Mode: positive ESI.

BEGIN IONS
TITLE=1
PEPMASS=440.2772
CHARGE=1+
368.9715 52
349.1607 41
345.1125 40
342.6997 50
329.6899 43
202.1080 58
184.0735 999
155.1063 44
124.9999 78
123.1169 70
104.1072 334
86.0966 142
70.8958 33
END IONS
lysophosphatidylcholine; LPC 12:0; C20H42NO7P; [M+H]+. It comes off at 3.9 min.
Peak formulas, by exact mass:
202.1080: C9H16NO4+
184.0735: C5H15NO4P+
155.1063: C9H15O2+
124.9999: C2H6O4P+
123.1169: C9H15+
104.1072: C5H14NO+
86.0966: C5H12N+

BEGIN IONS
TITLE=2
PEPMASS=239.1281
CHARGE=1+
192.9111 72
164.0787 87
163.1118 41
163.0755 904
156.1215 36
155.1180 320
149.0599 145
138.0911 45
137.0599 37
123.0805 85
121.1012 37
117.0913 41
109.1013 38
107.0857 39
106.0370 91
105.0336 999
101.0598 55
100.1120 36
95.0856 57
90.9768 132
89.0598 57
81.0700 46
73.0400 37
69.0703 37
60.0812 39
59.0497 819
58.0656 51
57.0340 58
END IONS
Likely formula C13H18O4 ([M+H]+, ion C13H19O4+). Confidence 0.93. It comes off at 3.7 min.
Peak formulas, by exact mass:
163.1118: C11H15O+
163.0755: C10H11O2+
149.0599: C9H9O2+
123.0805: C8H11O+
117.0913: C6H13O2+
105.0336: C7H5O+
101.0598: C5H9O2+
95.0856: C7H11+
89.0598: C4H9O2+
81.0700: C6H9+
59.0497: C3H7O+
57.0340: C3H5O+
Chance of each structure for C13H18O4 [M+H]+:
2-[2-(2-methoxyethoxy)ethoxy]-1-phenylethanone, COCCOCCOCC(=O)c1ccccc1: 14%
1-(2-hydroxypropoxy)propan-2-yl benzoate, CC(O)COCC(C)OC(=O)c1ccccc1: 9%
other: 77%

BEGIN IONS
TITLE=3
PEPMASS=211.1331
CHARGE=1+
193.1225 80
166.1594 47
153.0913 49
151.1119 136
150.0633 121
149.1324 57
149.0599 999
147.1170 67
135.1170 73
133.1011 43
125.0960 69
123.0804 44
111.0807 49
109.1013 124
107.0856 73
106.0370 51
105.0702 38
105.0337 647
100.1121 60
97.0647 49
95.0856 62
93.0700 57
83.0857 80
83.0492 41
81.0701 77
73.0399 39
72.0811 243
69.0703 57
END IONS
Ion formula C12H19O3+; adduct and structure open. Confidence 1.00. It comes off at 3.2 min.
Peak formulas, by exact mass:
193.1225: C12H17O2+
153.0913: C9H13O2+
151.1119: C10H15O+
149.1324: C11H17+
149.0599: C9H9O2+
147.1170: C11H15+
135.1170: C10H15+
133.1011: C10H13+
125.0960: C8H13O+
123.0804: C8H11O+
111.0807: C7H11O+
109.1013: C8H13+
107.0856: C8H11+
105.0337: C7H5O+
97.0647: C6H9O+
95.0856: C7H11+
93.0700: C7H9+
83.0857: C6H11+
83.0492: C5H7O+
81.0701: C6H9+
69.0703: C5H9+

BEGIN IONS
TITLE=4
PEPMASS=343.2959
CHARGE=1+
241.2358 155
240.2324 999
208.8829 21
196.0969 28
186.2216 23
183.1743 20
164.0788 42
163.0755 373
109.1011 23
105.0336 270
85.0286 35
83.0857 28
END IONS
Ion formula C19H39N2O3+; adduct and structure open. Confidence 1.00. It comes off at 4.0 min.
Peak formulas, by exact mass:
240.2324: C15H30NO+
163.0755: C10H11O2+
105.0336: C7H5O+

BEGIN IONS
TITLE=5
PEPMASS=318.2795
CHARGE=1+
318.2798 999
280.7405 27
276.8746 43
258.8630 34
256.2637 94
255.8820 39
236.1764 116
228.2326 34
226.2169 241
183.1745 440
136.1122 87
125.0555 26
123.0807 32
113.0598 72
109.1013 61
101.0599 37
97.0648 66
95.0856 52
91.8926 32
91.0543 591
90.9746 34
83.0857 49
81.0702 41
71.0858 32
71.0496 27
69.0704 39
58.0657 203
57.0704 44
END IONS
Likely formula C21H36NO ([M]+, ion C21H36NO+). Confidence 0.95. It comes off at 3.9 min.
Peak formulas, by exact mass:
318.2798: precursor
228.2326: C14H30NO+
226.2169: C14H28NO+
183.1745: C12H23O+
136.1122: C9H14N+
123.0807: C8H11O+
109.1013: C8H13+
97.0648: C6H9O+
95.0856: C7H11+
91.0543: C7H7+
83.0857: C6H11+
81.0702: C6H9+
71.0858: C5H11+
71.0496: C4H7O+
69.0704: C5H9+
58.0657: C3H8N+
57.0704: C4H9+

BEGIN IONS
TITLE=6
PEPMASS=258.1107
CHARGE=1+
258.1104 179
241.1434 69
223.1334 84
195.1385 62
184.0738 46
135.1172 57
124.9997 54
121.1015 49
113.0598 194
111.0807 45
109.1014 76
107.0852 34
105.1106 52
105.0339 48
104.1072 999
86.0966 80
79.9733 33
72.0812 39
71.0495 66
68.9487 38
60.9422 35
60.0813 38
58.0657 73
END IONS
Ion formula C8H21NO6P+; adduct and structure open. Confidence 0.99. It comes off at 3.3 min.
Peak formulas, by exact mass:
258.1104: precursor
184.0738: C5H15NO4P+
124.9997: C2H6O4P+
113.0598: C6H9O2+
111.0807: C7H11O+
109.1014: C8H13+
105.0339: C7H5O+
104.1072: C5H14NO+
86.0966: C5H12N+
71.0495: C4H7O+
58.0657: C3H8N+

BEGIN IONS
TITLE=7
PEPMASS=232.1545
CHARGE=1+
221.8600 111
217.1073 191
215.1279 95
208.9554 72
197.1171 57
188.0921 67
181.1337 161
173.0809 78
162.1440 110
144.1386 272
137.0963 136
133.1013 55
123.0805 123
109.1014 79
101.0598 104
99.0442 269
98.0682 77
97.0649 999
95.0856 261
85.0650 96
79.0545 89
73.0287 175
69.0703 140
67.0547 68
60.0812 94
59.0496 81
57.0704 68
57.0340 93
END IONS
Ion formula C11H22NO4+; adduct and structure open. Confidence 1.00. It comes off at 3.1 min.
Peak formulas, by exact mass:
215.1279: C11H19O4+
197.1171: C11H17O3+
188.0921: C8H14NO4+
173.0809: C8H13O4+
137.0963: C9H13O+
133.1013: C10H13+
123.0805: C8H11O+
109.1014: C8H13+
101.0598: C5H9O2+
99.0442: C5H7O2+
97.0649: C6H9O+
95.0856: C7H11+
85.0650: C5H9O+
79.0545: C6H7+
73.0287: C3H5O2+
69.0703: C5H9+
67.0547: C5H7+
59.0496: C3H7O+
57.0704: C4H9+
57.0340: C3H5O+

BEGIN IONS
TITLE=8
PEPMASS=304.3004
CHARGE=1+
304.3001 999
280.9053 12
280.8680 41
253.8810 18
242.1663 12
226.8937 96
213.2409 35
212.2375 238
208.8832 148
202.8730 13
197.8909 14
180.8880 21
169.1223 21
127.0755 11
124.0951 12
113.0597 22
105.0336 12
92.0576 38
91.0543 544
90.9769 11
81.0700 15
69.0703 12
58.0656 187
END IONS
[M]+ of C21H38N: Benzododecinium, CCCCCCCCCCCC[N+](C)(C)Cc1ccccc1, or an isomer much like it. Confidence 0.96. It comes off at 3.6 min.
Peak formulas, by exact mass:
304.3001: precursor
212.2375: C14H30N+
91.0543: C7H7+
58.0656: C3H8N+
Chance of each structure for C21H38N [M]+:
Benzododecinium, CCCCCCCCCCCC[N+](C)(C)Cc1ccccc1: 48%
other: 52%

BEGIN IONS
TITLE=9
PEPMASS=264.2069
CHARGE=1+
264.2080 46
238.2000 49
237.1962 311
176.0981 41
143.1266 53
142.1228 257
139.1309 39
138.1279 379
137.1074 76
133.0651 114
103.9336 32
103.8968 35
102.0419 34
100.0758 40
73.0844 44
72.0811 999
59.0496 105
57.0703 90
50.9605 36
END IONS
Ion formula C15H26N3O+; adduct and structure open. Confidence 0.99. It comes off at 3.9 min.
Peak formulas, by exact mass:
264.2080: precursor
237.1962: C14H25N2O+
142.1228: C8H16NO+
138.1279: C9H16N+
137.1074: C8H13N2+
133.0651: C9H9O+
100.0758: C5H10NO+
72.0811: C4H10N+
59.0496: C3H7O+
57.0703: C4H9+

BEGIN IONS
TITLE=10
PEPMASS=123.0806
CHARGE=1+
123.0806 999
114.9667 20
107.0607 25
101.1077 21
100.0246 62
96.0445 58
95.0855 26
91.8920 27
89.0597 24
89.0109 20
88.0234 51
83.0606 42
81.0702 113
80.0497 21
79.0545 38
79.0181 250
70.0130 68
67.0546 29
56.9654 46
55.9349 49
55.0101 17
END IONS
Ion formula C8H11O+; adduct and structure open. Possibly formed in the source. Confidence 1.00. It comes off at 3.6 min.
Peak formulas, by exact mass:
123.0806: precursor
95.0855: C7H11+
81.0702: C6H9+
79.0545: C6H7+
79.0181: C5H3O+
67.0546: C5H7+

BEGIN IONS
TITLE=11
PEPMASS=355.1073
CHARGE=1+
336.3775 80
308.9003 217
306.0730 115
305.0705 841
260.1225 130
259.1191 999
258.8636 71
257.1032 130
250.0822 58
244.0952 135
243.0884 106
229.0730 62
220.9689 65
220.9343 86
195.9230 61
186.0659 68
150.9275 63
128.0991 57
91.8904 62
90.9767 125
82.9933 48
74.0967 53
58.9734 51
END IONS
Likely formula C14H18N4O5S ([M+H]+, ion C14H19N4O5S+). Confidence 0.92. It comes off at 3.5 min.
Peak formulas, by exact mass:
305.0705: C13H13N4O3S+
259.1191: C13H15N4O2+
257.1032: C13H13N4O2+
250.0822: C11H12N3O4+
244.0952: C12H12N4O2+•
243.0884: C12H11N4O2+
186.0659: C10H8N3O+
74.0967: C4H12N+

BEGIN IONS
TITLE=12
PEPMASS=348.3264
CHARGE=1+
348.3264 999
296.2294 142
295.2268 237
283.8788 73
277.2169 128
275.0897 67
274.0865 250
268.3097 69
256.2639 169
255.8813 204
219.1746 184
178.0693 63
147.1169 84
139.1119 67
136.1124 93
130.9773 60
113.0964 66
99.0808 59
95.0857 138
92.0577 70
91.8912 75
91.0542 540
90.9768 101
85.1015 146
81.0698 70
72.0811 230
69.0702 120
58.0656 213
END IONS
Ion formula C23H42NO+; adduct and structure open. Confidence 0.94. It comes off at 4.0 min.
Peak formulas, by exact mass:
348.3264: precursor
256.2639: C16H34NO+
219.1746: C15H23O+
147.1169: C11H15+
139.1119: C9H15O+
136.1124: C9H14N+
113.0964: C7H13O+
99.0808: C6H11O+
95.0857: C7H11+
91.0542: C7H7+
85.1015: C6H13+
81.0698: C6H9+
72.0811: C4H10N+
69.0702: C5H9+
58.0656: C3H8N+

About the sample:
Species: Mus musculus
Acquired on: Q Exactive
Study design: Pregnant mouse dams were given ampicillin or PBS either before delivery (antepartum) or after birth (postpartum). Fecal and serum samples from dams and infants were profiled by untargeted LC-MS/MS over time to see how maternal antibiotics change the metabolome.
Sample: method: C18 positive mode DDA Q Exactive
Title: Maternal Infant Mouse Antibiotics
Accession: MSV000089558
